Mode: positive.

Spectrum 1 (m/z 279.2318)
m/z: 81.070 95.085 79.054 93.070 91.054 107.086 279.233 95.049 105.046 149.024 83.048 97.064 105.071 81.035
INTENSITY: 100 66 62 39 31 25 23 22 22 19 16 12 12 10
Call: The ion is C18H31O2+. Retention 3.8 min.
Annotated peaks: 79.054 C6H7+; 81.035 C5H5O+; 81.070 C6H9+; 83.048 C5H7O+; 91.054 C7H7+; 93.070 C7H9+; 95.049 C6H7O+; 95.085 C7H11+; 97.064 C6H9O+; 105.071 C8H9+; 107.086 C8H11+; 279.233 precursor

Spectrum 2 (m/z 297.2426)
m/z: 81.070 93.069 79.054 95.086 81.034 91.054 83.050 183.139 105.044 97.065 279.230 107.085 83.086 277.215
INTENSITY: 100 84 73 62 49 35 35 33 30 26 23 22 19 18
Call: The ion is C18H33O3+. Retention 3.8 min.
Annotated peaks: 79.054 C6H7+; 81.034 C5H5O+; 81.070 C6H9+; 83.050 C5H7O+; 83.086 C6H11+; 91.054 C7H7+; 93.069 C7H9+; 95.086 C7H11+; 97.065 C6H9O+; 107.085 C8H11+; 183.139 C11H19O2+; 279.230 C18H31O2+ (H2O lost)

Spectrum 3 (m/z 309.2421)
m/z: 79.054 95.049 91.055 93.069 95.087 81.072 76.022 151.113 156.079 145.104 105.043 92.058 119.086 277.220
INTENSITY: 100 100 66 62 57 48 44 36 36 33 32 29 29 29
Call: The ion is C19H33O3+. Retention 3.9 min.
Annotated peaks: 79.054 C6H7+; 81.072 C6H9+; 91.055 C7H7+; 93.069 C7H9+; 95.049 C6H7O+; 95.087 C7H11+; 119.086 C9H11+; 151.113 C10H15O+

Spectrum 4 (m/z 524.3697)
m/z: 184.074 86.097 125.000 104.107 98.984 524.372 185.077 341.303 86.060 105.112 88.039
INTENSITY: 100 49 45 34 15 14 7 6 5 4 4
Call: [M+H]+ of LPC 18:0, C26H54NO7P (rule-based lipid annotation). Retention 3.9 min.
Annotated peaks: 86.060 C4H8NO+; 86.097 C5H12N+; 88.039 C3H6NO2+; 98.984 H4O4P+; 104.107 C5H14NO+; 125.000 C2H6O4P+; 184.074 C5H15NO4P+; 341.303 C21H41O3+; 524.372 precursor

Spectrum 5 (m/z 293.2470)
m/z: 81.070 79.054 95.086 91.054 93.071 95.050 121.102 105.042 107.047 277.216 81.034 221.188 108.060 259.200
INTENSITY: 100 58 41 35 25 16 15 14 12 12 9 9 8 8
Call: The ion is C19H33O2+. Retention 3.9 min.
Annotated peaks: 79.054 C6H7+; 81.034 C5H5O+; 81.070 C6H9+; 91.054 C7H7+; 93.071 C7H9+; 95.050 C6H7O+; 95.086 C7H11+; 121.102 C9H13+; 277.216 C18H29O2+ (CH4 lost)

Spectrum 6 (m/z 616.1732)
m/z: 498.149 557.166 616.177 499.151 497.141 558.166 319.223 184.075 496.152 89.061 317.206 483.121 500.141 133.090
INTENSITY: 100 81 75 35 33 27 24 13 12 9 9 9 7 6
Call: Not annotated. Retention 4.0 min.

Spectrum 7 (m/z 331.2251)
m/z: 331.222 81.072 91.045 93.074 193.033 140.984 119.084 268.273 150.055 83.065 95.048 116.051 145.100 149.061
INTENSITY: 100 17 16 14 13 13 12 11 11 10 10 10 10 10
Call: No confident match or formula. Retention 4.0 min.

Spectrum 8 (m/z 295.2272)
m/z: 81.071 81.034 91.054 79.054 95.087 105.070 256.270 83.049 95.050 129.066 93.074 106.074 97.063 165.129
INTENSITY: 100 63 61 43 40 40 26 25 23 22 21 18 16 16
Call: The ion is C18H31O3+. Retention 4.1 min.
Annotated peaks: 79.054 C6H7+; 81.034 C5H5O+; 81.071 C6H9+; 83.049 C5H7O+; 91.054 C7H7+; 95.050 C6H7O+; 95.087 C7H11+; 105.070 C8H9+; 165.129 C11H17O+

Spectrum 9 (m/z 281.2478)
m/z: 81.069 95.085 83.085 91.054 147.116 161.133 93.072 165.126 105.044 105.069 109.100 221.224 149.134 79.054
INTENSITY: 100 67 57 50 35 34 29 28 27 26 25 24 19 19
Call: The ion is C18H33O2+. Retention 4.2 min.
Annotated peaks: 79.054 C6H7+; 81.069 C6H9+; 83.085 C6H11+; 91.054 C7H7+; 95.085 C7H11+; 105.069 C8H9+; 109.100 C8H13+; 147.116 C11H15+; 149.134 C11H17+; 165.126 C11H17O+

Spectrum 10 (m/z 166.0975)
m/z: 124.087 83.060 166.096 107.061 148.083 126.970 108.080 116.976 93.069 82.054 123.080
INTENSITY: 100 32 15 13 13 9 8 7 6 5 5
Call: Ion C8H12N3O+, likely [M+H]+ of C8H11N3O; structure open. Retention 4.8 min.
Annotated peaks: 83.060 C4H7N2+ (C4H5NO lost); 93.069 C7H9+ (CH3N3O lost); 107.061 C6H7N2+ (C2H5NO lost); 108.080 C7H10N+ (CH2N2O lost); 124.087 C6H10N3+ (C2H2O lost); 166.096 precursor
Structure candidates for C8H11N3O [M+H]+, most likely first: N-(4,6-dimethylpyrimidin-2-yl)acetamide, CC(=O)Nc1nc(C)cc(C)n1, p=0.06; 1-(4,6-dimethyl-1,3,5-triazin-2-yl)propan-2-one, CC(=O)Cc1nc(C)nc(C)n1, p=0.05; CC(=O)Nc1cnc(C)nc1C (in silico), p=0.03; N-(2,5-dimethylpyrimidin-4-yl)acetamide, CC(=O)Nc1nc(C)ncc1C (in silico), p=0.03; not listed, p=0.83

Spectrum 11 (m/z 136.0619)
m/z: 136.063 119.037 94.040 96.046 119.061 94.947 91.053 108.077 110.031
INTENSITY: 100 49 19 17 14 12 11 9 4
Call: The ion is C5H6N5+. Retention 5.7 min.
Annotated peaks: 94.040 C4H4N3+ (CH2N2 lost); 119.037 C5H3N4+ (NH3 lost); 136.063 precursor

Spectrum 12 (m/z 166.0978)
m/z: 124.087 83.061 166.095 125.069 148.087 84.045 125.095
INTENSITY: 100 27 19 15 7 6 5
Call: Ion C8H12N3O+, likely [M+H]+ of C8H11N3O; structure open. Retention 5.9 min.
Annotated peaks: 83.061 C4H7N2+ (C4H5NO lost); 84.045 C4H6NO+ (C4H6N2 lost); 124.087 C6H10N3+ (C2H2O lost); 148.087 C8H10N3+ (H2O lost)
Structure candidates for C8H11N3O [M+H]+, most likely first: N-(2,4-diaminophenyl)acetamide, CC(=O)Nc1ccc(N)cc1N, p=0.06; CC(=O)Nc1ccc(C)c(N)n1 (in silico), p=0.05; CC(=O)Nc1nc(N)ccc1C (in silico), p=0.04; CC(=O)Nc1cc(C)cc(N)n1 (in silico), p=0.04; not listed, p=0.81

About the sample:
Instrument: maXis
Run type: pooled QC
Study: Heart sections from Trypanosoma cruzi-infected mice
